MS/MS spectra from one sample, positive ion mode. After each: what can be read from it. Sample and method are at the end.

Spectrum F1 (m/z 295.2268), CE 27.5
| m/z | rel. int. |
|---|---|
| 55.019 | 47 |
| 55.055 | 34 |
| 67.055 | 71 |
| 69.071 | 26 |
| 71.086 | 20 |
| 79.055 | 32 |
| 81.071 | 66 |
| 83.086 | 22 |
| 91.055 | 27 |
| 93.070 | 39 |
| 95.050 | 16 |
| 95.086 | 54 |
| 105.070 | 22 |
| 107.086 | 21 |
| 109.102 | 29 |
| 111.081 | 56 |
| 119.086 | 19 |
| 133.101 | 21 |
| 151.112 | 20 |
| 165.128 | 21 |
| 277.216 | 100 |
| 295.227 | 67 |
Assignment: Ion formula C18H31O3+; adduct and structure open. Estimated probability 1.00.
Assigned peaks: 295.227 C18H31O3+ precursor; 277.216 C18H29O2+; 165.128 C11H17O+; 151.112 C10H15O+; 133.101 C10H13+; 119.086 C9H11+; 111.081 C7H11O+; 109.102 C8H13+; 107.086 C8H11+; 105.070 C8H9+; 95.086 C7H11+; 95.050 C6H7O+; 93.070 C7H9+; 91.055 C7H7+; 83.086 C6H11+; 81.071 C6H9+; 79.055 C6H7+; 71.086 C5H11+; 69.071 C5H9+; 67.055 C5H7+; 55.055 C4H7+; 55.019 C3H3O+

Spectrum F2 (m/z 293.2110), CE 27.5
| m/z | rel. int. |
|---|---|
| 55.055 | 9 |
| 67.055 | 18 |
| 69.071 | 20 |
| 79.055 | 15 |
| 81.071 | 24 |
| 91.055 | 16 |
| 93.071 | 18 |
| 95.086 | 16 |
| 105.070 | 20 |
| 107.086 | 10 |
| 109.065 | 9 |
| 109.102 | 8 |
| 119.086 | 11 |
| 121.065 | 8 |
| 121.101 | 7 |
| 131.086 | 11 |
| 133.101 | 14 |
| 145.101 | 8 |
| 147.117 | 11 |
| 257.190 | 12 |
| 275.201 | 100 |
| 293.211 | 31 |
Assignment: Ion C18H29O3+, likely [M+H]+ of C18H28O3; structure open. Likely class: Fatty Acyls. Estimated probability 0.82.
Assigned peaks: 293.211 C18H29O3+ precursor; 275.201 C18H27O2+; 257.190 C18H25O+; 147.117 C11H15+; 145.101 C11H13+; 133.101 C10H13+; 131.086 C10H11+; 121.101 C9H13+; 121.065 C8H9O+; 119.086 C9H11+; 109.102 C8H13+; 109.065 C7H9O+; 107.086 C8H11+; 105.070 C8H9+; 95.086 C7H11+; 93.071 C7H9+; 91.055 C7H7+; 81.071 C6H9+; 79.055 C6H7+; 69.071 C5H9+; 67.055 C5H7+; 55.055 C4H7+

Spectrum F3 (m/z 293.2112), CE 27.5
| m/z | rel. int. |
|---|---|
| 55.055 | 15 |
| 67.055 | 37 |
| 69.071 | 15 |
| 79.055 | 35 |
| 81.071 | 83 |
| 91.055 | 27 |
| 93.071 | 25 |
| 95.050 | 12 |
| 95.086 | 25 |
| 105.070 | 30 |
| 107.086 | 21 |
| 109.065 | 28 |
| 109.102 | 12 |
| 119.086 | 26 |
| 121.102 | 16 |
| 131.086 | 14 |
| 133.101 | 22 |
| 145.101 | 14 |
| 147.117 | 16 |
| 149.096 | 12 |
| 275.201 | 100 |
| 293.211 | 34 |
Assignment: Ion formula C18H29O3+; adduct and structure open. Likely class: Fatty Acyls. Estimated probability 1.00.
Assigned peaks: 293.211 C18H29O3+ precursor; 275.201 C18H27O2+; 149.096 C10H13O+; 147.117 C11H15+; 145.101 C11H13+; 133.101 C10H13+; 131.086 C10H11+; 121.102 C9H13+; 119.086 C9H11+; 109.102 C8H13+; 109.065 C7H9O+; 107.086 C8H11+; 105.070 C8H9+; 95.086 C7H11+; 95.050 C6H7O+; 93.071 C7H9+; 91.055 C7H7+; 81.071 C6H9+; 79.055 C6H7+; 69.071 C5H9+; 67.055 C5H7+; 55.055 C4H7+

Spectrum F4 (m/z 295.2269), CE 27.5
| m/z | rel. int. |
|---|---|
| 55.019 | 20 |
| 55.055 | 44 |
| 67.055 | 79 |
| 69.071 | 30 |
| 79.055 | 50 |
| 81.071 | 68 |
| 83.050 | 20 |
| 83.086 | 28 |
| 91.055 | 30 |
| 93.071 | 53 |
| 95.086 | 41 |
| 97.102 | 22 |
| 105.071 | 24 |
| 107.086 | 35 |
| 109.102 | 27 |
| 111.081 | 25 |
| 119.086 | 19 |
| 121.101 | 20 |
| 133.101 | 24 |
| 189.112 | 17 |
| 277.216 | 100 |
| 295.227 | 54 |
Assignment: Ion formula C18H31O3+; adduct and structure open. Estimated probability 1.00.
Assigned peaks: 295.227 C18H31O3+ precursor; 277.216 C18H29O2+; 133.101 C10H13+; 121.101 C9H13+; 119.086 C9H11+; 111.081 C7H11O+; 109.102 C8H13+; 107.086 C8H11+; 105.071 C8H9+; 97.102 C7H13+; 95.086 C7H11+; 93.071 C7H9+; 91.055 C7H7+; 83.086 C6H11+; 83.050 C5H7O+; 81.071 C6H9+; 79.055 C6H7+; 69.071 C5H9+; 67.055 C5H7+; 55.055 C4H7+; 55.019 C3H3O+

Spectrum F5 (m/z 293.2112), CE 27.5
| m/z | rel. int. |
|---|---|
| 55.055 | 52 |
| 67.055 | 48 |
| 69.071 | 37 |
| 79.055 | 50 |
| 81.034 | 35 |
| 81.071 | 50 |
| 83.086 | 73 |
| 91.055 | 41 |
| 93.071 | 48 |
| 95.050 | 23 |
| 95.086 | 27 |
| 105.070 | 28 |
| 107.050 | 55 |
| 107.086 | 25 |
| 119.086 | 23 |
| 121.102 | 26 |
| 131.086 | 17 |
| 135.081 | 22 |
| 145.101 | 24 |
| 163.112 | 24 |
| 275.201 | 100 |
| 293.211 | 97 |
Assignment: Ion formula C18H29O3+; adduct and structure open. Estimated probability 1.00.
Assigned peaks: 293.211 C18H29O3+ precursor; 275.201 C18H27O2+; 163.112 C11H15O+; 145.101 C11H13+; 135.081 C9H11O+; 131.086 C10H11+; 121.102 C9H13+; 119.086 C9H11+; 107.086 C8H11+; 107.050 C7H7O+; 105.070 C8H9+; 95.086 C7H11+; 95.050 C6H7O+; 93.071 C7H9+; 91.055 C7H7+; 83.086 C6H11+; 81.071 C6H9+; 81.034 C5H5O+; 79.055 C6H7+; 69.071 C5H9+; 67.055 C5H7+; 55.055 C4H7+

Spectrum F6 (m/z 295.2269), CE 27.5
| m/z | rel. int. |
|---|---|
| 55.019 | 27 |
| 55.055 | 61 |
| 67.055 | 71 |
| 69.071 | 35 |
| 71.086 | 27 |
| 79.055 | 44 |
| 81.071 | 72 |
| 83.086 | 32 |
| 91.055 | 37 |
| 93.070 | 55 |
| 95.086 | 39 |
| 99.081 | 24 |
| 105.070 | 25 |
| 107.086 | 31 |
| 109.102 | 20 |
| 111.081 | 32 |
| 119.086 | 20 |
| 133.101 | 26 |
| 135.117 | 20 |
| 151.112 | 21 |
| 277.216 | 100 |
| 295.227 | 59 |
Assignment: Ion formula C18H31O3+; adduct and structure open. Estimated probability 1.00.
Assigned peaks: 295.227 C18H31O3+ precursor; 277.216 C18H29O2+; 151.112 C10H15O+; 135.117 C10H15+; 133.101 C10H13+; 119.086 C9H11+; 111.081 C7H11O+; 109.102 C8H13+; 107.086 C8H11+; 105.070 C8H9+; 99.081 C6H11O+; 95.086 C7H11+; 93.070 C7H9+; 91.055 C7H7+; 83.086 C6H11+; 81.071 C6H9+; 79.055 C6H7+; 71.086 C5H11+; 69.071 C5H9+; 67.055 C5H7+; 55.055 C4H7+; 55.019 C3H3O+

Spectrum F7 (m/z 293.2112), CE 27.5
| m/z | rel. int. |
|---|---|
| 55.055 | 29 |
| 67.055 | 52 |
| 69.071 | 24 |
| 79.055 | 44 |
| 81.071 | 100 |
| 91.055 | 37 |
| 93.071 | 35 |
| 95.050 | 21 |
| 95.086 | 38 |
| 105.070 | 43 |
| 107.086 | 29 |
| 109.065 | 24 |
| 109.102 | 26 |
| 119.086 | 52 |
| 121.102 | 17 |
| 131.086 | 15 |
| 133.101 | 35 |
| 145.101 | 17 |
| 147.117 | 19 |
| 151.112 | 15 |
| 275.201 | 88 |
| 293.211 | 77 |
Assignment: Ion formula C18H29O3+; adduct and structure open. Likely class: Fatty Acyls. Estimated probability 1.00.
Assigned peaks: 293.211 C18H29O3+ precursor; 275.201 C18H27O2+; 151.112 C10H15O+; 147.117 C11H15+; 145.101 C11H13+; 133.101 C10H13+; 131.086 C10H11+; 121.102 C9H13+; 119.086 C9H11+; 109.102 C8H13+; 109.065 C7H9O+; 107.086 C8H11+; 105.070 C8H9+; 95.086 C7H11+; 95.050 C6H7O+; 93.071 C7H9+; 91.055 C7H7+; 81.071 C6H9+; 79.055 C6H7+; 69.071 C5H9+; 67.055 C5H7+; 55.055 C4H7+

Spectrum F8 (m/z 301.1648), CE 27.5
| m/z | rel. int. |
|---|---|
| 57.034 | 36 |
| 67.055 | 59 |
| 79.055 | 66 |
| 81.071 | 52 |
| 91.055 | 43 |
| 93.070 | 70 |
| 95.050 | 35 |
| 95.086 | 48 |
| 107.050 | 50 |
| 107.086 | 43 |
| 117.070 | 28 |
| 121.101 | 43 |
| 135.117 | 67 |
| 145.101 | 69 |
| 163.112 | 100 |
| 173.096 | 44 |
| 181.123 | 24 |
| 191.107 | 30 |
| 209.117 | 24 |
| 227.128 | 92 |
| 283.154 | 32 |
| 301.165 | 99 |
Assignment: Formula only (level 4): C15H24O6, [M+H]+.
Assigned peaks: 301.165 C15H25O6+ precursor; 227.128 C12H19O4+; 191.107 C12H15O2+; 181.123 C11H17O2+; 173.096 C12H13O+; 163.112 C11H15O+; 145.101 C11H13+; 135.117 C10H15+; 121.101 C9H13+; 117.070 C9H9+; 107.086 C8H11+; 107.050 C7H7O+; 95.086 C7H11+; 95.050 C6H7O+; 93.070 C7H9+; 91.055 C7H7+; 81.071 C6H9+; 79.055 C6H7+; 67.055 C5H7+; 57.034 C3H5O+

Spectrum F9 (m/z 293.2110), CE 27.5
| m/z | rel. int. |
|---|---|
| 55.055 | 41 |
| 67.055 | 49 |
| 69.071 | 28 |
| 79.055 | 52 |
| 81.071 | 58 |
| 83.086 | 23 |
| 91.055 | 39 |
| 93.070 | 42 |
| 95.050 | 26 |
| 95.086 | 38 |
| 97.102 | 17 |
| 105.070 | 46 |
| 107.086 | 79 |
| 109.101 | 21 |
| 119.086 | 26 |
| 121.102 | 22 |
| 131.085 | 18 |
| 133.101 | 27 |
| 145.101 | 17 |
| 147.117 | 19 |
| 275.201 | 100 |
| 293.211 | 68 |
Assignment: Ion formula C18H29O3+; adduct and structure open. Likely class: Fatty Acyls. Estimated probability 1.00.
Assigned peaks: 293.211 C18H29O3+ precursor; 275.201 C18H27O2+; 147.117 C11H15+; 145.101 C11H13+; 133.101 C10H13+; 131.085 C10H11+; 121.102 C9H13+; 119.086 C9H11+; 109.101 C8H13+; 107.086 C8H11+; 105.070 C8H9+; 97.102 C7H13+; 95.086 C7H11+; 95.050 C6H7O+; 93.070 C7H9+; 91.055 C7H7+; 83.086 C6H11+; 81.071 C6H9+; 79.055 C6H7+; 69.071 C5H9+; 67.055 C5H7+; 55.055 C4H7+

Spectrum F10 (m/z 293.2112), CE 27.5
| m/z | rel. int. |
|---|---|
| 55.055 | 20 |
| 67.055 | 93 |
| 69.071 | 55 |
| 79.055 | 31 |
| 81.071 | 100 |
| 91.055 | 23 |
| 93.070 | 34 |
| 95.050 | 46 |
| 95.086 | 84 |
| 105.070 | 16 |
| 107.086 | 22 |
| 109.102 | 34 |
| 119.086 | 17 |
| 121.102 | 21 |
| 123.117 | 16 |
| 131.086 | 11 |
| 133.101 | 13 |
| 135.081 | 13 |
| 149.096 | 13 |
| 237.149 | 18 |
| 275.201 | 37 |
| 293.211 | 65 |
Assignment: Ion formula C18H29O3+; adduct and structure open. Likely class: Fatty Acyls. Estimated probability 1.00.
Assigned peaks: 293.211 C18H29O3+ precursor; 275.201 C18H27O2+; 237.149 C14H21O3+; 149.096 C10H13O+; 135.081 C9H11O+; 133.101 C10H13+; 131.086 C10H11+; 123.117 C9H15+; 121.102 C9H13+; 119.086 C9H11+; 109.102 C8H13+; 107.086 C8H11+; 105.070 C8H9+; 95.086 C7H11+; 95.050 C6H7O+; 93.070 C7H9+; 91.055 C7H7+; 81.071 C6H9+; 79.055 C6H7+; 69.071 C5H9+; 67.055 C5H7+; 55.055 C4H7+

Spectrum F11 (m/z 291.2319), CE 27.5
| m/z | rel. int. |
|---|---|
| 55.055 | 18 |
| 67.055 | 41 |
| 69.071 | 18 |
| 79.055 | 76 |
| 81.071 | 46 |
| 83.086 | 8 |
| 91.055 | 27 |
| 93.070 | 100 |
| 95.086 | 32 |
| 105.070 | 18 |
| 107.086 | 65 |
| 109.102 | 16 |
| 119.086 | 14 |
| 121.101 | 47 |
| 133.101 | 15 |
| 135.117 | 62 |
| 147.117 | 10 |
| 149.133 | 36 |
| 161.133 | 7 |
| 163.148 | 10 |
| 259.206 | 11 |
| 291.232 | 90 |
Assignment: Ion formula C19H31O2+; adduct and structure open. Likely class: Fatty Acyls. Estimated probability 1.00.
Assigned peaks: 291.232 C19H31O2+ precursor; 259.206 C18H27O+; 163.148 C12H19+; 161.133 C12H17+; 149.133 C11H17+; 147.117 C11H15+; 135.117 C10H15+; 133.101 C10H13+; 121.101 C9H13+; 119.086 C9H11+; 109.102 C8H13+; 107.086 C8H11+; 105.070 C8H9+; 95.086 C7H11+; 93.070 C7H9+; 91.055 C7H7+; 83.086 C6H11+; 81.071 C6H9+; 79.055 C6H7+; 69.071 C5H9+; 67.055 C5H7+; 55.055 C4H7+

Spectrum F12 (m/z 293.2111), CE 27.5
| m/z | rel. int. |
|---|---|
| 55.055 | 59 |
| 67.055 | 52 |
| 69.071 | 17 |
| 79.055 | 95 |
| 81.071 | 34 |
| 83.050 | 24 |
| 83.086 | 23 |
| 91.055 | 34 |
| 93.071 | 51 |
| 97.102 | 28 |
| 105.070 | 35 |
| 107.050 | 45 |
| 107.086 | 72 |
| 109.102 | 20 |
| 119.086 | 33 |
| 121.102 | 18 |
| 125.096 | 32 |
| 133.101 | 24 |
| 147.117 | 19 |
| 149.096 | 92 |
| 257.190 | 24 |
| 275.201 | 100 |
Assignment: Ion formula C18H29O3+; adduct and structure open. Likely class: Fatty Acyls. Estimated probability 1.00.
Assigned peaks: 275.201 C18H27O2+; 257.190 C18H25O+; 149.096 C10H13O+; 147.117 C11H15+; 133.101 C10H13+; 125.096 C8H13O+; 121.102 C9H13+; 119.086 C9H11+; 109.102 C8H13+; 107.086 C8H11+; 107.050 C7H7O+; 105.070 C8H9+; 97.102 C7H13+; 93.071 C7H9+; 91.055 C7H7+; 83.086 C6H11+; 83.050 C5H7O+; 81.071 C6H9+; 79.055 C6H7+; 69.071 C5H9+; 67.055 C5H7+; 55.055 C4H7+

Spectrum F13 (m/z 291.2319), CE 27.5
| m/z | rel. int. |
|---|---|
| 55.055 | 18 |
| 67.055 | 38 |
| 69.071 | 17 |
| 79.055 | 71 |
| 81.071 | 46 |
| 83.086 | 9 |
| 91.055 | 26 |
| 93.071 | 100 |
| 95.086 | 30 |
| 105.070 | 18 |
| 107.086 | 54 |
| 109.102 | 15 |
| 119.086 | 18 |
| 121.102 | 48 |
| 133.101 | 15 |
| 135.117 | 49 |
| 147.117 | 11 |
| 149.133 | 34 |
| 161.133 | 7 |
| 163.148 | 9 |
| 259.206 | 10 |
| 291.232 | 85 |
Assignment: Ion formula C19H31O2+; adduct and structure open. Likely class: Fatty Acyls. Estimated probability 1.00.
Assigned peaks: 291.232 C19H31O2+ precursor; 259.206 C18H27O+; 163.148 C12H19+; 161.133 C12H17+; 149.133 C11H17+; 147.117 C11H15+; 135.117 C10H15+; 133.101 C10H13+; 121.102 C9H13+; 119.086 C9H11+; 109.102 C8H13+; 107.086 C8H11+; 105.070 C8H9+; 95.086 C7H11+; 93.071 C7H9+; 91.055 C7H7+; 83.086 C6H11+; 81.071 C6H9+; 79.055 C6H7+; 69.071 C5H9+; 67.055 C5H7+; 55.055 C4H7+

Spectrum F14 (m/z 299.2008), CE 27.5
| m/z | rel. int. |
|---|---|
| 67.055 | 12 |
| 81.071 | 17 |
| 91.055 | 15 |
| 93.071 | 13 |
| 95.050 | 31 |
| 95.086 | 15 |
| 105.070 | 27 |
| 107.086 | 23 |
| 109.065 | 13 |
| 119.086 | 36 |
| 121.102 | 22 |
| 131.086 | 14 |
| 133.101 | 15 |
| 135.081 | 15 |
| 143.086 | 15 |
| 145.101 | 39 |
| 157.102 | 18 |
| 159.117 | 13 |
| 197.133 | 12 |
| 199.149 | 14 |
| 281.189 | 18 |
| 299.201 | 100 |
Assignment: Ion formula C20H27O2+; adduct and structure open. Estimated probability 1.00.
Assigned peaks: 299.201 C20H27O2+ precursor; 199.149 C15H19+; 197.133 C15H17+; 159.117 C12H15+; 157.102 C12H13+; 145.101 C11H13+; 143.086 C11H11+; 135.081 C9H11O+; 133.101 C10H13+; 131.086 C10H11+; 121.102 C9H13+; 119.086 C9H11+; 109.065 C7H9O+; 107.086 C8H11+; 105.070 C8H9+; 95.086 C7H11+; 95.050 C6H7O+; 93.071 C7H9+; 91.055 C7H7+; 81.071 C6H9+; 67.055 C5H7+

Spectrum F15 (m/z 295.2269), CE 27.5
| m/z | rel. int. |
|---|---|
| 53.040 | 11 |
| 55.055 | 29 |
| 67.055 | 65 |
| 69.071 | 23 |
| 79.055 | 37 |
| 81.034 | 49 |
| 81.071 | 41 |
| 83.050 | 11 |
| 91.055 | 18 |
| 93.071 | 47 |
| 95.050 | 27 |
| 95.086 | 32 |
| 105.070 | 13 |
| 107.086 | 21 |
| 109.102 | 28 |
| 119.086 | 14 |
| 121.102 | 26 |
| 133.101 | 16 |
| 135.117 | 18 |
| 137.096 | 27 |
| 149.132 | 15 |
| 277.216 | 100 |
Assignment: Ion formula C18H31O3+; adduct and structure open. Estimated probability 1.00.
Assigned peaks: 277.216 C18H29O2+; 149.132 C11H17+; 137.096 C9H13O+; 135.117 C10H15+; 133.101 C10H13+; 121.102 C9H13+; 119.086 C9H11+; 109.102 C8H13+; 107.086 C8H11+; 105.070 C8H9+; 95.086 C7H11+; 95.050 C6H7O+; 93.071 C7H9+; 91.055 C7H7+; 83.050 C5H7O+; 81.071 C6H9+; 81.034 C5H5O+; 79.055 C6H7+; 69.071 C5H9+; 67.055 C5H7+; 55.055 C4H7+; 53.040 C4H5+

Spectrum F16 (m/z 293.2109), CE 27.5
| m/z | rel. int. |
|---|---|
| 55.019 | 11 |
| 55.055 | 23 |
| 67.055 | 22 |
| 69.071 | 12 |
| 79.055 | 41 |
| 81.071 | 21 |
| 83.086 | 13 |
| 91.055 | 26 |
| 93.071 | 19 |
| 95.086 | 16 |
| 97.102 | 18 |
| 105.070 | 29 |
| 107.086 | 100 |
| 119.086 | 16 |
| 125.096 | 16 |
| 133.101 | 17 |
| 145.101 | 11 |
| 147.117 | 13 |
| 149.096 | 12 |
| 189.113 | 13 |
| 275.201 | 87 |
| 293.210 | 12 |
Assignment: Ion formula C18H29O3+; adduct and structure open. Likely class: Fatty Acyls. Estimated probability 0.99.
Assigned peaks: 293.210 C18H29O3+ precursor; 275.201 C18H27O2+; 149.096 C10H13O+; 147.117 C11H15+; 145.101 C11H13+; 133.101 C10H13+; 125.096 C8H13O+; 119.086 C9H11+; 107.086 C8H11+; 105.070 C8H9+; 97.102 C7H13+; 95.086 C7H11+; 93.071 C7H9+; 91.055 C7H7+; 83.086 C6H11+; 81.071 C6H9+; 79.055 C6H7+; 69.071 C5H9+; 67.055 C5H7+; 55.055 C4H7+; 55.019 C3H3O+

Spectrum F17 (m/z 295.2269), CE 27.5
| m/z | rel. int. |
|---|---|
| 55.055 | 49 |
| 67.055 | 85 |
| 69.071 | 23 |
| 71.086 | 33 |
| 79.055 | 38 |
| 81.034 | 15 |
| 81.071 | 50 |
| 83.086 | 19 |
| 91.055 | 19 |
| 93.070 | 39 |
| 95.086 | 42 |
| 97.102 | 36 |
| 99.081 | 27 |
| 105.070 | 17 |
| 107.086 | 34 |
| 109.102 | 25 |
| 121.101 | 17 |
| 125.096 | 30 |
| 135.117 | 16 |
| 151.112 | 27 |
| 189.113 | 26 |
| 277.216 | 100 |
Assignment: Ion formula C18H31O3+; adduct and structure open. Estimated probability 1.00.
Assigned peaks: 277.216 C18H29O2+; 151.112 C10H15O+; 135.117 C10H15+; 125.096 C8H13O+; 121.101 C9H13+; 109.102 C8H13+; 107.086 C8H11+; 105.070 C8H9+; 99.081 C6H11O+; 97.102 C7H13+; 95.086 C7H11+; 93.070 C7H9+; 91.055 C7H7+; 83.086 C6H11+; 81.071 C6H9+; 81.034 C5H5O+; 79.055 C6H7+; 71.086 C5H11+; 69.071 C5H9+; 67.055 C5H7+; 55.055 C4H7+

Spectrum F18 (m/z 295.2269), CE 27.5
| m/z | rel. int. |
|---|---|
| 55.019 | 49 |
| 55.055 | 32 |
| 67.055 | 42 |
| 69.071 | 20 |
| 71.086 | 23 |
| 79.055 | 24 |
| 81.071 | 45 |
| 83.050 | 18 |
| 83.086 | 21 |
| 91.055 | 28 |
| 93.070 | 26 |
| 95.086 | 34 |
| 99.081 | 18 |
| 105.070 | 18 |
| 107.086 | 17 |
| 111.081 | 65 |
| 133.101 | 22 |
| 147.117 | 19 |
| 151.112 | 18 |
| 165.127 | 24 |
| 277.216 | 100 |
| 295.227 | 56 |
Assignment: Ion formula C18H31O3+; adduct and structure open. Estimated probability 1.00.
Assigned peaks: 295.227 C18H31O3+ precursor; 277.216 C18H29O2+; 165.127 C11H17O+; 151.112 C10H15O+; 147.117 C11H15+; 133.101 C10H13+; 111.081 C7H11O+; 107.086 C8H11+; 105.070 C8H9+; 99.081 C6H11O+; 95.086 C7H11+; 93.070 C7H9+; 91.055 C7H7+; 83.086 C6H11+; 83.050 C5H7O+; 81.071 C6H9+; 79.055 C6H7+; 71.086 C5H11+; 69.071 C5H9+; 67.055 C5H7+; 55.055 C4H7+; 55.019 C3H3O+

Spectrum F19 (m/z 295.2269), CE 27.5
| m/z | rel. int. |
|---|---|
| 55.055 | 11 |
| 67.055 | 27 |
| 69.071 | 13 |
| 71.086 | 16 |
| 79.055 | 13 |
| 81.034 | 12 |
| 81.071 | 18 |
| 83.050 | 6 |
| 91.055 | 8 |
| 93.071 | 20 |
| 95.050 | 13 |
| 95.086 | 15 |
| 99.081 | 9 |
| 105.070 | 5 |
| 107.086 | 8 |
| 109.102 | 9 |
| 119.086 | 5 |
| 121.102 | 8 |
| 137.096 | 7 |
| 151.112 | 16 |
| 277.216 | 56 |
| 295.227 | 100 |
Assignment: Ion formula C18H31O3+; adduct and structure open. Estimated probability 1.00.
Assigned peaks: 295.227 C18H31O3+ precursor; 277.216 C18H29O2+; 151.112 C10H15O+; 137.096 C9H13O+; 121.102 C9H13+; 119.086 C9H11+; 109.102 C8H13+; 107.086 C8H11+; 105.070 C8H9+; 99.081 C6H11O+; 95.086 C7H11+; 95.050 C6H7O+; 93.071 C7H9+; 91.055 C7H7+; 83.050 C5H7O+; 81.071 C6H9+; 81.034 C5H5O+; 79.055 C6H7+; 71.086 C5H11+; 69.071 C5H9+; 67.055 C5H7+; 55.055 C4H7+

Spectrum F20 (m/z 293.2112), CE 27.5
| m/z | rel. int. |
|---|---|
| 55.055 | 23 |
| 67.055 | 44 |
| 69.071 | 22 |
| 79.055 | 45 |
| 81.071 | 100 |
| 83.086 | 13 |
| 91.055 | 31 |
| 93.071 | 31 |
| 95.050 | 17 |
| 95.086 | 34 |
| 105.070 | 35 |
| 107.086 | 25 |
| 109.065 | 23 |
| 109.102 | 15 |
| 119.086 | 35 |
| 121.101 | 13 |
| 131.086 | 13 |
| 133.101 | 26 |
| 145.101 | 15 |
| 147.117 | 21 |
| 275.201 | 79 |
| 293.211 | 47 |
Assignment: Ion formula C18H29O3+; adduct and structure open. Likely class: Fatty Acyls. Estimated probability 1.00.
Assigned peaks: 293.211 C18H29O3+ precursor; 275.201 C18H27O2+; 147.117 C11H15+; 145.101 C11H13+; 133.101 C10H13+; 131.086 C10H11+; 121.101 C9H13+; 119.086 C9H11+; 109.102 C8H13+; 109.065 C7H9O+; 107.086 C8H11+; 105.070 C8H9+; 95.086 C7H11+; 95.050 C6H7O+; 93.071 C7H9+; 91.055 C7H7+; 83.086 C6H11+; 81.071 C6H9+; 79.055 C6H7+; 69.071 C5H9+; 67.055 C5H7+; 55.055 C4H7+

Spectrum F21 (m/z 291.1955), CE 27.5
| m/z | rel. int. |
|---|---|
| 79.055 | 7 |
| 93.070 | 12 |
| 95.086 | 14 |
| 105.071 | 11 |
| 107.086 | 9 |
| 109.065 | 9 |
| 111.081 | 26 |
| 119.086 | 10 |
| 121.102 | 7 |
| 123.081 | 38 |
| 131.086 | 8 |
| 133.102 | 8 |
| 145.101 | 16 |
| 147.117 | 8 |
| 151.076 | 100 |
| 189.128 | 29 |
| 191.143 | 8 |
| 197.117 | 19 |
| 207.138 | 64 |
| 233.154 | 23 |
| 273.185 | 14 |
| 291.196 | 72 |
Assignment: Ion formula C18H27O3+; adduct and structure open. Estimated probability 0.99.
Assigned peaks: 291.196 C18H27O3+ precursor; 273.185 C18H25O2+; 233.154 C15H21O2+; 207.138 C13H19O2+; 197.117 C11H17O3+; 191.143 C13H19O+; 189.128 C13H17O+; 151.076 C9H11O2+; 147.117 C11H15+; 145.101 C11H13+; 133.102 C10H13+; 131.086 C10H11+; 123.081 C8H11O+; 121.102 C9H13+; 119.086 C9H11+; 111.081 C7H11O+; 109.065 C7H9O+; 107.086 C8H11+; 105.071 C8H9+; 95.086 C7H11+; 93.070 C7H9+; 79.055 C6H7+

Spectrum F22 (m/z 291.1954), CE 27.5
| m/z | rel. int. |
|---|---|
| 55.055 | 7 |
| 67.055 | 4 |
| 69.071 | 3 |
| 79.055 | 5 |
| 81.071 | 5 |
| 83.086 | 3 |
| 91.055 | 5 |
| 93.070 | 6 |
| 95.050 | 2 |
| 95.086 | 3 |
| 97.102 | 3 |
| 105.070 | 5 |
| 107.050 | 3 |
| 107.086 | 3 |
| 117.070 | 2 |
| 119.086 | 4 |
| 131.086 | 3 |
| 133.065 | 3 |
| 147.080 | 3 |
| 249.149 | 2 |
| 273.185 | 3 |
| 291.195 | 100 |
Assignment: Ion formula C18H27O3+; adduct and structure open. Estimated probability 1.00.
Assigned peaks: 291.195 C18H27O3+ precursor; 249.149 C15H21O3+; 147.080 C10H11O+; 133.065 C9H9O+; 131.086 C10H11+; 119.086 C9H11+; 117.070 C9H9+; 107.086 C8H11+; 107.050 C7H7O+; 105.070 C8H9+; 97.102 C7H13+; 95.086 C7H11+; 95.050 C6H7O+; 93.070 C7H9+; 91.055 C7H7+; 83.086 C6H11+; 81.071 C6H9+; 79.055 C6H7+; 69.071 C5H9+; 67.055 C5H7+; 55.055 C4H7+

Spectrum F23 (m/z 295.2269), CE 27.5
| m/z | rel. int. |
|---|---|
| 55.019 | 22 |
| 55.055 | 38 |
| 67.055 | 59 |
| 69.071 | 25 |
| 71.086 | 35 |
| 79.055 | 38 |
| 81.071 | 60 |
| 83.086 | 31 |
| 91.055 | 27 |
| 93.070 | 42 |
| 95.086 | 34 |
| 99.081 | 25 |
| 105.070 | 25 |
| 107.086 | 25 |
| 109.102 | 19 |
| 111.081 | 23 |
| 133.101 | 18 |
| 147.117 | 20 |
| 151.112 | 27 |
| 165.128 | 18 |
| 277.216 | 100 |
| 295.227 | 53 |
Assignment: Ion formula C18H31O3+; adduct and structure open. Estimated probability 1.00.
Assigned peaks: 295.227 C18H31O3+ precursor; 277.216 C18H29O2+; 165.128 C11H17O+; 151.112 C10H15O+; 147.117 C11H15+; 133.101 C10H13+; 111.081 C7H11O+; 109.102 C8H13+; 107.086 C8H11+; 105.070 C8H9+; 99.081 C6H11O+; 95.086 C7H11+; 93.070 C7H9+; 91.055 C7H7+; 83.086 C6H11+; 81.071 C6H9+; 79.055 C6H7+; 71.086 C5H11+; 69.071 C5H9+; 67.055 C5H7+; 55.055 C4H7+; 55.019 C3H3O+

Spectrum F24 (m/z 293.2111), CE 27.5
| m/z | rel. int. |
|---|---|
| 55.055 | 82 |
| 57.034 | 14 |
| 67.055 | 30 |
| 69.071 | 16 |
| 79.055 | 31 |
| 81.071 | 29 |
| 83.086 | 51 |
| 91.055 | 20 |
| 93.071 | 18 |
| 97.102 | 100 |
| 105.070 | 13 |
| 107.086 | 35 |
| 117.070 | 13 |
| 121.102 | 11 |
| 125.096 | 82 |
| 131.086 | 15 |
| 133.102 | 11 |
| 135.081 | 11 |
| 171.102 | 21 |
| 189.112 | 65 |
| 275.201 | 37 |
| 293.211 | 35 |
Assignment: Ion formula C18H29O3+; adduct and structure open. Likely class: Fatty Acyls. Estimated probability 1.00.
Assigned peaks: 293.211 C18H29O3+ precursor; 275.201 C18H27O2+; 171.102 C9H15O3+; 135.081 C9H11O+; 133.102 C10H13+; 131.086 C10H11+; 125.096 C8H13O+; 121.102 C9H13+; 117.070 C9H9+; 107.086 C8H11+; 105.070 C8H9+; 97.102 C7H13+; 93.071 C7H9+; 91.055 C7H7+; 83.086 C6H11+; 81.071 C6H9+; 79.055 C6H7+; 69.071 C5H9+; 67.055 C5H7+; 57.034 C3H5O+; 55.055 C4H7+

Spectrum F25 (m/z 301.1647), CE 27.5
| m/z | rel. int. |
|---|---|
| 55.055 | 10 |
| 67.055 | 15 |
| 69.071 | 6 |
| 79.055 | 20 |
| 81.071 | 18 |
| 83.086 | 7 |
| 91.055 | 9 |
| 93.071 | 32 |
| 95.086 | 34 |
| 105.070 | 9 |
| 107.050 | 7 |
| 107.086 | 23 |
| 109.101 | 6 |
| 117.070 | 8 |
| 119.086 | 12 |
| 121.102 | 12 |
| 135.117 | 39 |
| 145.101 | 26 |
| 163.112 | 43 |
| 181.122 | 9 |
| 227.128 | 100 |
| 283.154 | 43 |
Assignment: Ion C15H25O6+, likely [M+H]+ of C15H24O6; structure open. Estimated probability 0.74.
Assigned peaks: 283.154 C15H23O5+; 227.128 C12H19O4+; 181.122 C11H17O2+; 163.112 C11H15O+; 145.101 C11H13+; 135.117 C10H15+; 121.102 C9H13+; 119.086 C9H11+; 117.070 C9H9+; 109.101 C8H13+; 107.086 C8H11+; 107.050 C7H7O+; 105.070 C8H9+; 95.086 C7H11+; 93.071 C7H9+; 91.055 C7H7+; 83.086 C6H11+; 81.071 C6H9+; 79.055 C6H7+; 69.071 C5H9+; 67.055 C5H7+; 55.055 C4H7+

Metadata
Species named by the depositors: Canna indica
MS platform: Q Exactive
Dataset: Reference metabolome of Canna indica, several tissues, redundant spectra removed
